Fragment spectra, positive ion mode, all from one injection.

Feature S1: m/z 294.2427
57.071 30 C4H9+
67.055 8 C5H7+
93.070 6 C7H9+
95.050 17 C6H7O+
95.086 5 C7H11+
127.112 12 C8H15O+
133.101 7 C10H13+
151.112 9 C10H15O+
179.143 100 C12H19O+
204.895 8
230.874 11
277.216 77
288.879 17
294.242 26 C18H32NO2+ (precursor)
The ion is C18H32NO2+. Confidence 0.99. Collision energy 30.

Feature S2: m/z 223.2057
55.019 3 C3H3O+
57.071 3 C4H9+
69.034 11 C4H5O+
69.071 7 C5H9+
83.050 2 C5H7O+
83.086 4 C6H11+
93.070 2 C7H9+
95.086 2 C7H11+
97.065 4 C6H9O+
107.086 4 C8H11+
111.081 3 C7H11O+
125.096 18 C8H13O+
153.127 9 C10H17O+
223.205 100 C15H27O+ (precursor)
The ion is C15H27O+. Confidence 1.00. Collision energy 30.

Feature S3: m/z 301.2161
55.055 7 C4H7+
69.070 6 C5H9+
97.102 28 C7H13+
149.060 14 C9H9O2+
163.075 7 C10H11O2+
165.091 3
177.091 4
191.107 100 C12H15O2+
203.106 3
205.122 30 C13H17O2+
217.122 10 C14H17O2+
219.138 14 C14H19O2+
259.169 6 C17H23O2+
301.216 46 C20H29O2+ (precursor)
The ion is C20H29O2+. Likely class: Prenol lipids. Confidence 1.00. Collision energy 30.
Structure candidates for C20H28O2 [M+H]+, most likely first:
  Sugiol, CC(C)c1cc2c(cc1O)C1(C)CCCC(C)(C)C1CC2=O, p=0.08
  CC(C)C1=CC2=C(C(=O)C1=O)C1(C)CCCC(C)(C)C1CC2, p=0.04
  none of these, p=0.88

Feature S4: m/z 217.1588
55.055 4 C4H7+
69.071 3
83.086 3
91.055 19 C7H7+
95.086 4 C7H11+
105.070 5 C8H9+
117.070 9 C9H9+
128.062 3
129.070 100 C10H9+
131.086 5 C10H11+
133.065 4 C9H9O+
143.085 11 C11H11+
147.080 19 C10H11O+
217.159 13 C15H21O+ (precursor)
The ion is C15H21O+. Likely class: Cinnamaldehydes. Confidence 1.00. Collision energy 30.

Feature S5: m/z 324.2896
63.035 22
71.086 26 C5H11+
81.070 34 C6H9+
84.942 21
93.070 23 C7H9+
95.086 38 C7H11+
107.086 30 C8H11+
113.060 43 C6H9O2+
155.039 23
279.839 22
293.205 22
307.262 43
307.264 100 C20H35O2+
324.290 75 C20H38NO2+ (precursor)
The ion is C20H38NO2+. Confidence 1.00. Collision energy 30.

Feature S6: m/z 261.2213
57.935 13
67.055 14 C5H7+
81.070 11 C6H9+
93.070 14 C7H9+
107.086 16 C8H11+
119.086 11 C9H11+
121.101 23 C9H13+
133.101 11 C10H13+
135.117 17 C10H15+
147.117 14 C11H15+
149.132 19 C11H17+
163.148 17 C12H19+
243.210 30 C18H27+
261.221 100 C18H29O+ (precursor)
The ion is C18H29O+. Confidence 1.00. Collision energy 30.

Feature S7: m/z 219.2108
69.071 17 C5H9+
79.055 15 C6H7+
81.070 38 C6H9+
93.070 31 C7H9+
95.086 33 C7H11+
107.086 37 C8H11+
121.101 48 C9H13+
135.117 68 C10H15+
149.132 36 C11H17+
159.969 17
163.148 23 C12H19+
177.980 55
203.143 41
219.211 100 C16H27+ (precursor)
The ion is C16H27+. Confidence 1.00. Collision energy 30.

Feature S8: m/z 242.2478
57.071 5 C4H9+
71.086 2 C5H11+
74.061 2 C3H8NO+
88.076 8 C4H10NO+
100.076 1 C5H10NO+
102.092 5 C5H12NO+
116.107 2 C6H14NO+
208.883 3
224.878 1
226.894 1
231.899 2
231.900 1
236.878 2
242.248 100 C15H32NO+ (precursor)
Ion C15H32NO+, likely [M+H]+ of C15H31NO; structure open. Likely class: Fatty Acyls. Confidence 0.97. Collision energy 30.
Structure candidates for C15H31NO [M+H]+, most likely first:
  Pentadecanamide, CCCCCCCCCCCCCCC(N)=O, p=0.44
  none of these, p=0.56
